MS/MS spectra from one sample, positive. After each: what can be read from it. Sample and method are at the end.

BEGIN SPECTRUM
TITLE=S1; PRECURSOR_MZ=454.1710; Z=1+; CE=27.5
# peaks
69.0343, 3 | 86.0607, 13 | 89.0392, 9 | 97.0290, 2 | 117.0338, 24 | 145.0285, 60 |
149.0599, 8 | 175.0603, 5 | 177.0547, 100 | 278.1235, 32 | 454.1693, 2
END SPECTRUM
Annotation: The ion is C21H28NO10+. (p = 0.99).
Annotated peaks: 86.0607 C4H8NO+; 89.0392 C7H5+; 117.0338 C8H5O+; 145.0285 C9H5O2+; 149.0599 C9H9O2+; 175.0603 C7H11O5+; 177.0547 C10H9O3+; 278.1235 C11H20NO7+; 454.1693 C21H28NO10+ (precursor)

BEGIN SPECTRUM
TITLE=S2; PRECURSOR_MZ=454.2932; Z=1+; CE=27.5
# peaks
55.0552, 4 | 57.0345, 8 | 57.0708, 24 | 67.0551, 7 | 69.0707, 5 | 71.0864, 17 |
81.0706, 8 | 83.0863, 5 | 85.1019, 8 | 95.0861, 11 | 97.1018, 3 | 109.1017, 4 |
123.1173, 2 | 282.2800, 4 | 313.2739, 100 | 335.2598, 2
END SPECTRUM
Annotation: Fragments are those of a lysophosphatidylethanolamine. Mass fits LPE 16:0, C21H44NO7P, as [M+H]+. Branching and the place of the chain on the backbone are not determined.
Annotated peaks: 57.0345 C3H5O+; 57.0708 C4H9+; 67.0551 C5H7+; 69.0707 C5H9+; 71.0864 C5H11+; 81.0706 C6H9+; 83.0863 C6H11+; 85.1019 C6H13+; 95.0861 C7H11+; 313.2739 C19H37O3+

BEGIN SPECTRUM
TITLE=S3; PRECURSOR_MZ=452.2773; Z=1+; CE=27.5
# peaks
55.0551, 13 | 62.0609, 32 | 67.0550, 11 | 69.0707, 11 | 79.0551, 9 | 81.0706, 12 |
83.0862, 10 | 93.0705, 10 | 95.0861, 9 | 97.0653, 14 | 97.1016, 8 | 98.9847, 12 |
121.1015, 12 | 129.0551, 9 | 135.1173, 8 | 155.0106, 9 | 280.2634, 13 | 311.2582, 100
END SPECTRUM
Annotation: Fragments are those of a lysophosphatidylethanolamine. Mass fits LPE 16:1, C21H42NO7P, as [M+H]+.
Annotated peaks: 55.0551 C4H7+; 62.0609 C2H8NO+; 67.0550 C5H7+; 69.0707 C5H9+; 79.0551 C6H7+; 81.0706 C6H9+; 83.0862 C6H11+; 93.0705 C7H9+; 95.0861 C7H11+; 97.0653 C6H9O+; 97.1016 C7H13+; 98.9847 H4O4P+; 121.1015 C9H13+; 129.0551 C6H9O3+; 135.1173 C10H15+; 155.0106 C3H8O5P+; 280.2634 C18H34NO+; 311.2582 C19H35O3+

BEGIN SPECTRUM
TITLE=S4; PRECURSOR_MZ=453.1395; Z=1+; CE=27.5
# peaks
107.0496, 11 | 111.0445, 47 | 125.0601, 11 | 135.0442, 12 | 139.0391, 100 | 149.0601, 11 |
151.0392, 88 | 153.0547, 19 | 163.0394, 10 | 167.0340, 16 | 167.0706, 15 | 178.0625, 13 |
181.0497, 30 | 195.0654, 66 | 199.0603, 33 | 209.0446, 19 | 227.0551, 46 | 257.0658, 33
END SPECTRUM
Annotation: Ion C21H25O11+, likely [M+H]+ of C21H24O11; structure open. (p = 0.82).
Annotated peaks: 107.0496 C7H7O+; 111.0445 C6H7O2+; 125.0601 C7H9O2+; 135.0442 C8H7O2+; 139.0391 C7H7O3+; 149.0601 C9H9O2+; 151.0392 C8H7O3+; 153.0547 C8H9O3+; 163.0394 C9H7O3+; 167.0340 C8H7O4+; 167.0706 C9H11O3+; 178.0625 C10H10O3+•; 181.0497 C9H9O4+; 195.0654 C10H11O4+; 199.0603 C9H11O5+; 209.0446 C10H9O5+; 227.0551 C10H11O6+; 257.0658 C11H13O7+

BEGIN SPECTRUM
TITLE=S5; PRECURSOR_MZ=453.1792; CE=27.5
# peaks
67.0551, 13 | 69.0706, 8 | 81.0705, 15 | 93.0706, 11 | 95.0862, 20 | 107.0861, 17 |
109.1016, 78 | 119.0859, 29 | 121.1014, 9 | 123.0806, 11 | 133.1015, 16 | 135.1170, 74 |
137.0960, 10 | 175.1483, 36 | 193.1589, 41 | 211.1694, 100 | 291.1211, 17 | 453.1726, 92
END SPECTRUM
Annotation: Not annotated.

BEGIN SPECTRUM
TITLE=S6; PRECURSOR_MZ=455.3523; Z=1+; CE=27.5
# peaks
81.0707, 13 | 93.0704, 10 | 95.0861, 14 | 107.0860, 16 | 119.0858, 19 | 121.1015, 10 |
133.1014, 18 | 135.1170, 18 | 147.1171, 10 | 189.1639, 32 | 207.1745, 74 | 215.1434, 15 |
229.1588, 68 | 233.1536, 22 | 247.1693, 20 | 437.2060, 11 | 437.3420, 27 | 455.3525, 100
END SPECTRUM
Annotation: The ion is C30H47O3+. Class: Prenol lipids. (p = 1.00).
Annotated peaks: 81.0707 C6H9+; 93.0704 C7H9+; 95.0861 C7H11+; 107.0860 C8H11+; 119.0858 C9H11+; 121.1015 C9H13+; 133.1014 C10H13+; 135.1170 C10H15+; 147.1171 C11H15+; 189.1639 C14H21+; 207.1745 C14H23O+; 215.1434 C15H19O+; 229.1588 C16H21O+; 233.1536 C15H21O2+; 247.1693 C16H23O2+; 437.3420 C30H45O2+; 455.3525 C30H47O3+ (precursor)

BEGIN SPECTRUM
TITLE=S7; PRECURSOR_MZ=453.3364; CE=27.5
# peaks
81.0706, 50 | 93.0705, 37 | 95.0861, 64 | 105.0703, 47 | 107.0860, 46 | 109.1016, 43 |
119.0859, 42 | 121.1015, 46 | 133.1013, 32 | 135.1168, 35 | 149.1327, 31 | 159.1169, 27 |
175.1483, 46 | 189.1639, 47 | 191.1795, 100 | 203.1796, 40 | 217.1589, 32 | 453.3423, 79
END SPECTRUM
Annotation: No annotation.

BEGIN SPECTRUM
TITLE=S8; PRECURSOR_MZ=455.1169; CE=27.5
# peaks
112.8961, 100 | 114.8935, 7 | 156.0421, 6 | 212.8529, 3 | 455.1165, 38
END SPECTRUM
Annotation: Unassigned.

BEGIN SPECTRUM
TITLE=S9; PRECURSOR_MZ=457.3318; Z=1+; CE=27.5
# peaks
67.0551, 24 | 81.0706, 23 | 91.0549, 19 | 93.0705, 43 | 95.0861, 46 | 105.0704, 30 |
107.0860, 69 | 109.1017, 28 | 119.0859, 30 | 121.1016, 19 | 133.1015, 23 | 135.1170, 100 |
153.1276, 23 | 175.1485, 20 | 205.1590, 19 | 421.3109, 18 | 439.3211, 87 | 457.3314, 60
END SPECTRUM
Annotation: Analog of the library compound (CC(=CCCC(C)C1CCC2(C)C3=CCC4C(C)(C)C(=O)CCC4(C)C3CCC12C)C(=O)O); mass difference +1.9793, +O -CH2. So [M+H]+ of C29H44O4. The formula is firmer than the structure.
Annotated peaks: 67.0551 C5H7+; 81.0706 C6H9+; 91.0549 C7H7+; 93.0705 C7H9+; 95.0861 C7H11+; 105.0704 C8H9+; 107.0860 C8H11+; 109.1017 C8H13+; 119.0859 C9H11+; 121.1016 C9H13+; 133.1015 C10H13+; 135.1170 C10H15+; 175.1485 C13H19+; 205.1590 C14H21O+; 439.3211 C29H43O3+; 457.3314 C29H45O4+ (precursor)

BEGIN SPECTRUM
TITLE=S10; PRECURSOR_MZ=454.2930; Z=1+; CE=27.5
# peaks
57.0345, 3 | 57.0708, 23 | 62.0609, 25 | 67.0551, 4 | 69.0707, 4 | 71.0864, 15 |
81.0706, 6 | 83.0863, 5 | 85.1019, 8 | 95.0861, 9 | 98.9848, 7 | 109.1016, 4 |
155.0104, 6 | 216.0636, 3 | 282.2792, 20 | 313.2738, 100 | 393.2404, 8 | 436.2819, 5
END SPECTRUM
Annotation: Lipid: LPE 16:0 (C21H44NO7P, [M+H]+).
Annotated peaks: 57.0708 C4H9+; 62.0609 C2H8NO+; 71.0864 C5H11+; 81.0706 C6H9+; 83.0863 C6H11+; 85.1019 C6H13+; 95.0861 C7H11+; 98.9848 H4O4P+; 155.0104 C3H8O5P+; 282.2792 C18H36NO+; 313.2738 C19H37O3+; 393.2404 C19H38O6P+; 436.2819 C21H43NO6P+

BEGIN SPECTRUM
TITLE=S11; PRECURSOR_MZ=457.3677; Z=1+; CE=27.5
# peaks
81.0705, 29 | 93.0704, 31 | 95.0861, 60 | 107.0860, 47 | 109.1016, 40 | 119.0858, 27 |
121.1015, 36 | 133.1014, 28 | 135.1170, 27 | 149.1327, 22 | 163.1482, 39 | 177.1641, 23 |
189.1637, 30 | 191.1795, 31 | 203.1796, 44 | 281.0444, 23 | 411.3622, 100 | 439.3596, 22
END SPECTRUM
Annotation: Ion C30H49O3+, likely [M+H]+ of C30H48O3; structure open. Class: Prenol lipids. (p = 0.96).
Annotated peaks: 81.0705 C6H9+; 93.0704 C7H9+; 95.0861 C7H11+; 107.0860 C8H11+; 109.1016 C8H13+; 119.0858 C9H11+; 121.1015 C9H13+; 133.1014 C10H13+; 135.1170 C10H15+; 149.1327 C11H17+; 163.1482 C12H19+; 177.1641 C13H21+; 189.1637 C14H21+; 191.1795 C14H23+; 203.1796 C15H23+; 411.3622 C29H47O+
Possible structures for C30H48O3 [M+H]+ (probability): Oleanolic acid, CC1(C)CCC2(C(=O)O)CCC3(C)C(=CCC4C5(C)CCC(O)C(C)(C)C5CCC43C)C2C1: 30%; Ursolic acid, CC1CCC2(C(=O)O)CCC3(C)C(=CCC4C5(C)CCC(O)C(C)(C)C5CCC43C)C2C1C: 15%; CC(C)=C1CCC2(C(=O)O)CCC3(C)C(CCC4C5(C)CCC(O)C(C)(C)C5CCC43C)C12: 8%; 28-oxoallobetulin, CC1(C)CCC23CCC4(C)C(CCC5C6(C)CCC(O)C(C)(C)C6CCC54C)C2C1OC3=O: 4%; Maprounic acid, CC1(C)CCC2(C(=O)O)CC=C3C(C)(CCC4C3(C)CCC3C(C)(C)C(O)CCC43C)C2C1: 3%; none of these: 40%

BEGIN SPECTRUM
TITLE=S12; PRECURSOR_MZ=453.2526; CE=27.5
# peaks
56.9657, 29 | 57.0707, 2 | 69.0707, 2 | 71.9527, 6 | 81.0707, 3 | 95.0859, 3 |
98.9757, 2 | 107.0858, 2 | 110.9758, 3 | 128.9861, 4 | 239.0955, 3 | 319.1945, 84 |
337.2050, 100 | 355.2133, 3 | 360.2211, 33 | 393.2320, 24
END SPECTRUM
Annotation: No annotation.

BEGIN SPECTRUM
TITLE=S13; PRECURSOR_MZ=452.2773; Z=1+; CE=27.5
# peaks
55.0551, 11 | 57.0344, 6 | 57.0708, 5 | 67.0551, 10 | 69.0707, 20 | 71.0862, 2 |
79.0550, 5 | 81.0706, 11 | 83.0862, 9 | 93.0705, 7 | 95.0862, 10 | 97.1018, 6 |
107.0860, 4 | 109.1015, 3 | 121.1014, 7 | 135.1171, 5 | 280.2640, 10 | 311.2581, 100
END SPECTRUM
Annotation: Fragments are those of a lysophosphatidylethanolamine. Mass fits LPE 16:1, C21H42NO7P, as [M+H]+.
Annotated peaks: 55.0551 C4H7+; 57.0344 C3H5O+; 57.0708 C4H9+; 67.0551 C5H7+; 69.0707 C5H9+; 79.0550 C6H7+; 81.0706 C6H9+; 83.0862 C6H11+; 93.0705 C7H9+; 95.0862 C7H11+; 97.1018 C7H13+; 107.0860 C8H11+; 121.1014 C9H13+; 135.1171 C10H15+; 280.2640 C18H34NO+; 311.2581 C19H35O3+

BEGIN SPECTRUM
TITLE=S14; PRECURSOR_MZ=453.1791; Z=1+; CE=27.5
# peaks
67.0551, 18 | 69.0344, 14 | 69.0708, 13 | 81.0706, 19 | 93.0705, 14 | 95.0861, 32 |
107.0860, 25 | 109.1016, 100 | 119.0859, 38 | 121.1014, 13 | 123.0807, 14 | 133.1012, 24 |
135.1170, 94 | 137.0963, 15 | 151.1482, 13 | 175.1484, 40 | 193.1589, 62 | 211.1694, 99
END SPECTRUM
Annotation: The ion is C19H33O10S+. Class: Fatty Acyls. (p = 1.00).
Annotated peaks: 67.0551 C5H7+; 69.0344 C4H5O+; 69.0708 C5H9+; 81.0706 C6H9+; 93.0705 C7H9+; 95.0861 C7H11+; 107.0860 C8H11+; 109.1016 C8H13+; 119.0859 C9H11+; 121.1014 C9H13+; 123.0807 C8H11O+; 133.1012 C10H13+; 135.1170 C10H15+; 137.0963 C9H13O+; 151.1482 C11H19+; 175.1484 C13H19+; 193.1589 C13H21O+; 211.1694 C13H23O2+

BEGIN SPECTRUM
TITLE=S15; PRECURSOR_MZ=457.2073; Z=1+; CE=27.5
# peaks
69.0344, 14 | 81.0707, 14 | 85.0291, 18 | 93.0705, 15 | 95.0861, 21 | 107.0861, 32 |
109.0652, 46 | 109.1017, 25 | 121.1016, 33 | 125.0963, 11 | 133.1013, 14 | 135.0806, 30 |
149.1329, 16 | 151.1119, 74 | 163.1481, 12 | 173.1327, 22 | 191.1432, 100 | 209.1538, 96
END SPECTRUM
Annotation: The ion is C22H33O10+. (p = 0.95).
Annotated peaks: 69.0344 C4H5O+; 81.0707 C6H9+; 85.0291 C4H5O2+; 93.0705 C7H9+; 95.0861 C7H11+; 107.0861 C8H11+; 109.0652 C7H9O+; 109.1017 C8H13+; 121.1016 C9H13+; 125.0963 C8H13O+; 133.1013 C10H13+; 135.0806 C9H11O+; 149.1329 C11H17+; 151.1119 C10H15O+; 163.1481 C12H19+; 173.1327 C13H17+; 191.1432 C13H19O+; 209.1538 C13H21O2+

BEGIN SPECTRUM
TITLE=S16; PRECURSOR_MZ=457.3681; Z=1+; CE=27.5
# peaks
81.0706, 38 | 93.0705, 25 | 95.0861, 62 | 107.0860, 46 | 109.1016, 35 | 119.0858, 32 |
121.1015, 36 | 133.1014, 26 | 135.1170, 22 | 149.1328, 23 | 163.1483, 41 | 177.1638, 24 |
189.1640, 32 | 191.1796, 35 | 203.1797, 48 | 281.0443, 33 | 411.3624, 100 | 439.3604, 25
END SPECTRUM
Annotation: Ion C30H49O3+, likely [M+H]+ of C30H48O3; structure open. Class: Prenol lipids. (p = 0.96).
Annotated peaks: 81.0706 C6H9+; 93.0705 C7H9+; 95.0861 C7H11+; 107.0860 C8H11+; 109.1016 C8H13+; 119.0858 C9H11+; 121.1015 C9H13+; 133.1014 C10H13+; 135.1170 C10H15+; 149.1328 C11H17+; 163.1483 C12H19+; 177.1638 C13H21+; 189.1640 C14H21+; 191.1796 C14H23+; 203.1797 C15H23+; 411.3624 C29H47O+
Possible structures for C30H48O3 [M+H]+ (probability): Oleanolic acid, CC1(C)CCC2(C(=O)O)CCC3(C)C(=CCC4C5(C)CCC(O)C(C)(C)C5CCC43C)C2C1: 30%; Ursolic acid, CC1CCC2(C(=O)O)CCC3(C)C(=CCC4C5(C)CCC(O)C(C)(C)C5CCC43C)C2C1C: 15%; CC(C)=C1CCC2(C(=O)O)CCC3(C)C(CCC4C5(C)CCC(O)C(C)(C)C5CCC43C)C12: 8%; 28-oxoallobetulin, CC1(C)CCC23CCC4(C)C(CCC5C6(C)CCC(O)C(C)(C)C6CCC54C)C2C1OC3=O: 4%; Maprounic acid, CC1(C)CCC2(C(=O)O)CC=C3C(C)(CCC4C3(C)CCC3C(C)(C)C(O)CCC43C)C2C1: 3%; none of these: 40%

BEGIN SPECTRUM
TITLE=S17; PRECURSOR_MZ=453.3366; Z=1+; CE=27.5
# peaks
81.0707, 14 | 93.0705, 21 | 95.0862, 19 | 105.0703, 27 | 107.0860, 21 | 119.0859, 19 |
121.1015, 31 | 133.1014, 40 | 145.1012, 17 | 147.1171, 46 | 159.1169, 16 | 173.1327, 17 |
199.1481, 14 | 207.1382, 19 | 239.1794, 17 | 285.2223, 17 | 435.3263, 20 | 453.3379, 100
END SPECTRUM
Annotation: The ion is C30H45O3+. (p = 1.00).
Annotated peaks: 81.0707 C6H9+; 93.0705 C7H9+; 95.0862 C7H11+; 105.0703 C8H9+; 107.0860 C8H11+; 119.0859 C9H11+; 121.1015 C9H13+; 133.1014 C10H13+; 145.1012 C11H13+; 147.1171 C11H15+; 159.1169 C12H15+; 173.1327 C13H17+; 199.1481 C15H19+; 207.1382 C13H19O2+; 239.1794 C18H23+; 285.2223 C20H29O+; 435.3263 C30H43O2+; 453.3379 C30H45O3+ (precursor)

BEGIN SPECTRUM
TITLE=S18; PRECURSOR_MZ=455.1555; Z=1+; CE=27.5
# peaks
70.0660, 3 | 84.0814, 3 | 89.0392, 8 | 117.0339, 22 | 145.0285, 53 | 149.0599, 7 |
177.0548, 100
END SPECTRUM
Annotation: The ion is C21H27O11+. (p = 0.93).
Annotated peaks: 89.0392 C7H5+; 117.0339 C8H5O+; 145.0285 C9H5O2+; 149.0599 C9H9O2+; 177.0548 C10H9O3+

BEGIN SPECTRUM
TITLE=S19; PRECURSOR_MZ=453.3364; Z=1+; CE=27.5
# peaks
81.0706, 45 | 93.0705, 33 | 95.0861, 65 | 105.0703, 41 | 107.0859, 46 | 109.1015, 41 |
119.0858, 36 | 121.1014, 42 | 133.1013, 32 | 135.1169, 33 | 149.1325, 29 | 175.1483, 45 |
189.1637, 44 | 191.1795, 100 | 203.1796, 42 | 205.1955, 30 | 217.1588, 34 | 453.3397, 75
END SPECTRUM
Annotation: The ion is C30H45O3+. Class: Prenol lipids. (p = 1.00).
Annotated peaks: 81.0706 C6H9+; 93.0705 C7H9+; 95.0861 C7H11+; 105.0703 C8H9+; 107.0859 C8H11+; 109.1015 C8H13+; 119.0858 C9H11+; 121.1014 C9H13+; 133.1013 C10H13+; 135.1169 C10H15+; 149.1325 C11H17+; 175.1483 C13H19+; 189.1637 C14H21+; 191.1795 C14H23+; 203.1796 C15H23+; 205.1955 C15H25+; 217.1588 C15H21O+; 453.3397 C30H45O3+ (precursor)

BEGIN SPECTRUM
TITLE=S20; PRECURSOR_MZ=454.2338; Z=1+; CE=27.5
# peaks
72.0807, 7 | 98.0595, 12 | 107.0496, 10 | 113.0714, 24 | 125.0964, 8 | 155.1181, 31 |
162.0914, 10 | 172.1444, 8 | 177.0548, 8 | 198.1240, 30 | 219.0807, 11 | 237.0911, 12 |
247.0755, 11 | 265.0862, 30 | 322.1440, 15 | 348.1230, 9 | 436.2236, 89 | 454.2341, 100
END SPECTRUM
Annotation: Ion C25H32N3O5+, likely [M+H]+ of C25H31N3O5; structure open. (p = 0.76).
Annotated peaks: 72.0807 C4H10N+; 98.0595 C5H8NO+; 107.0496 C7H7O+; 113.0714 C5H9N2O+; 125.0964 C8H13O+; 155.1181 C8H15N2O+; 162.0914 C10H12NO+; 172.1444 C8H18N3O+; 177.0548 C10H9O3+; 198.1240 C9H16N3O2+; 219.0807 C16H11O+; 237.0911 C16H13O2+; 247.0755 C17H11O2+; 265.0862 C17H13O3+; 322.1440 C20H20NO3+; 436.2236 C25H30N3O4+; 454.2341 C25H32N3O5+ (precursor)

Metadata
Organism listed for the study: Bassia scoparia
Mass spectrometer: Q Exactive
Dataset: Reference metabolome of Bassia scoparia, several tissues, redundant spectra removed
